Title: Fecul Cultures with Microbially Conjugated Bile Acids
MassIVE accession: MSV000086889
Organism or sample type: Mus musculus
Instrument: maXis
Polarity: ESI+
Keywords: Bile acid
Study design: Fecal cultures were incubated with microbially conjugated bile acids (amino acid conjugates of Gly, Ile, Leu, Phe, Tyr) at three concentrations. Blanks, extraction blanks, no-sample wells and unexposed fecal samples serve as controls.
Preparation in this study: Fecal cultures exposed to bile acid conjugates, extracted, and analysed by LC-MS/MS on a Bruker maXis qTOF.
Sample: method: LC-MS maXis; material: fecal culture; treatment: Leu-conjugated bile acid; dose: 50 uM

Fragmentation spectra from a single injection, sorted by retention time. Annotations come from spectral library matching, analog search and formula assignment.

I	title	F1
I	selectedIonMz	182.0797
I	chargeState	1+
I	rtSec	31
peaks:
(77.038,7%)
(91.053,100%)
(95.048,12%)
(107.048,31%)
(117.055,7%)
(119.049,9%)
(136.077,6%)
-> Putatively Tyrosine (C9H11NO3, [M+H]+): NC(Cc1ccc(O)cc1)C(=O)O. Compound class: Carboxylic acids and derivatives.
Peaks: 77.038 C6H5+ phenyl; 91.053 C7H7+ benzyl/tropylium; 95.048 C6H7O+ (loss of C3H5NO2); 107.048 C7H7O+ hydroxybenzyl; 117.055 C5H9O3+ (loss of C4H3N); 119.049 C8H7O+ (loss of CH5NO2)

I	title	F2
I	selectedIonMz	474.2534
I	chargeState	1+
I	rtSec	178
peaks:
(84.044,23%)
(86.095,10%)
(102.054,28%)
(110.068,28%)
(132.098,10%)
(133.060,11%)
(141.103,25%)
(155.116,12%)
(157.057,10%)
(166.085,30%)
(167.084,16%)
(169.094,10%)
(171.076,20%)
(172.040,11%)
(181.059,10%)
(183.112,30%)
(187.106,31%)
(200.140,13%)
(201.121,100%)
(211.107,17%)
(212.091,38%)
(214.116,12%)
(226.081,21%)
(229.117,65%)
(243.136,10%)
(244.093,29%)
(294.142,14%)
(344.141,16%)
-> Composition C20H36N5O8+; not identified further. (p = 0.92).
Peaks: 84.044 C4H6NO+; 86.095 C5H12N+; 102.054 C4H8NO2+; 133.060 C4H9N2O3+; 155.116 C8H15N2O+; 166.085 C9H12NO2+; 167.084 C13H11+; 171.076 C7H11N2O3+; 181.059 C8H9N2O3+; 183.112 C9H15N2O2+; 187.106 C8H15N2O3+; 201.121 C9H17N2O3+; 211.107 C10H15N2O3+; 214.116 C9H16N3O3+; 226.081 C9H12N3O4+; 229.117 C10H17N2O4+; 243.136 C16H19O2+; 294.142 C14H20N3O4+ (loss of C6H16N2O4); 344.141 C14H22N3O7+ (loss of C6H14N2O)

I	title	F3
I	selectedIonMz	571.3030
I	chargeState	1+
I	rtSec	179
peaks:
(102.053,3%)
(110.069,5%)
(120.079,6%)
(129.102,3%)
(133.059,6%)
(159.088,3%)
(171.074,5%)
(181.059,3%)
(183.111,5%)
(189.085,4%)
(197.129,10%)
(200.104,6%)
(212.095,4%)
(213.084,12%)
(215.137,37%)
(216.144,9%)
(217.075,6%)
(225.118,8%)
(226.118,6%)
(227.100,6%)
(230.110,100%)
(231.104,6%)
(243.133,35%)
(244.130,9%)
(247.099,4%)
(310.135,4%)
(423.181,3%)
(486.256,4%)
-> Ion C25H43N6O9+, likely [M+H]+ of C25H42N6O9; structure open. Class: Polypeptides. (p = 0.91).
Peaks: 120.079 C8H10N+; 133.059 C4H9N2O3+; 171.074 C7H11N2O3+; 183.111 C9H15N2O2+; 197.129 C15H17+; 213.084 C9H13N2O4+; 215.137 C10H19N2O3+; 216.144 C8H18N5O2+; 225.118 C6H17N4O5+; 244.130 C15H18NO2+
Possible structures for C25H42N6O9 [M+H]+ (probability): CCC(C)C(NC(=O)C(N)CCC(=O)O)C(=O)NC(C(=O)N1CCCC1C(=O)NC(CC(N)=O)C(=O)O)C(C)C: 49%; not listed: 51%

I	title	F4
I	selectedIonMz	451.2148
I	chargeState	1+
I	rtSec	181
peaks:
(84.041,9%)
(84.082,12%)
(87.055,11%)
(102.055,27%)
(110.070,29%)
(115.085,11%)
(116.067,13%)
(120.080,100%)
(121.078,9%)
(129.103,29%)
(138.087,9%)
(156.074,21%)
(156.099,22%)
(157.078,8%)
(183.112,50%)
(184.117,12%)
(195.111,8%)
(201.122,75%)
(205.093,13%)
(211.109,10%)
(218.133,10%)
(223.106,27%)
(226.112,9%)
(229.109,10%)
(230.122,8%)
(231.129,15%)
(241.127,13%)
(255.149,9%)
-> Ion C21H31N4O7+, likely [M+H]+ of C21H30N4O7; structure open. (p = 0.98).
Peaks: 87.055 C3H7N2O+; 102.055 C4H8NO2+; 110.070 C5H8N3+; 115.085 C5H11N2O+; 120.080 C8H10N+; 138.087 C3H12N3O3+; 183.112 C9H15N2O2+; 195.111 C10H15N2O2+; 201.122 C9H17N2O3+; 223.106 C11H15N2O3+; 255.149 C16H19N2O+ (loss of C5H12N2O6)
Possible structures for C21H30N4O7 [M+H]+ (probability): CC(C)C(NC(=O)C(N)CCC(=O)O)C(=O)NCC(=O)NC(Cc1ccccc1)C(=O)O (in silico): 14%; CC(C)C(NC(=O)C(N)CCC(=O)O)C(=O)NC(Cc1ccccc1)C(=O)NCC(=O)O (in silico): 8%; not listed: 78%

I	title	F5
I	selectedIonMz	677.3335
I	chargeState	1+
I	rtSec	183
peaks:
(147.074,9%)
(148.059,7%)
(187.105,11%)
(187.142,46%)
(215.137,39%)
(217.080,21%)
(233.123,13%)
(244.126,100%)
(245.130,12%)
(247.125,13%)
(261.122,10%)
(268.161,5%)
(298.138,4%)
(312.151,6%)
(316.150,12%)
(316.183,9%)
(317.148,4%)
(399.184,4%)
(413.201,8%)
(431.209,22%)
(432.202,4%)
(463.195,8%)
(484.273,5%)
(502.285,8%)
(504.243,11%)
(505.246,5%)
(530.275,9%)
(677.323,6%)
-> Ion C28H49N6O13+, likely [M+H]+ of C28H48N6O13; structure open. Class: Carboxylic acids and derivatives. (p = 0.91).
Peaks: 187.105 C8H15N2O3+; 187.142 C9H19N2O2+; 215.137 C10H19N2O3+; 233.123 C8H17N4O4+; 244.126 C10H18N3O4+; 261.122 C14H17N2O3+; 298.138 C13H20N3O5+; 316.183 C14H26N3O5+; 463.195 C13H31N6O12+; 677.323 precursor
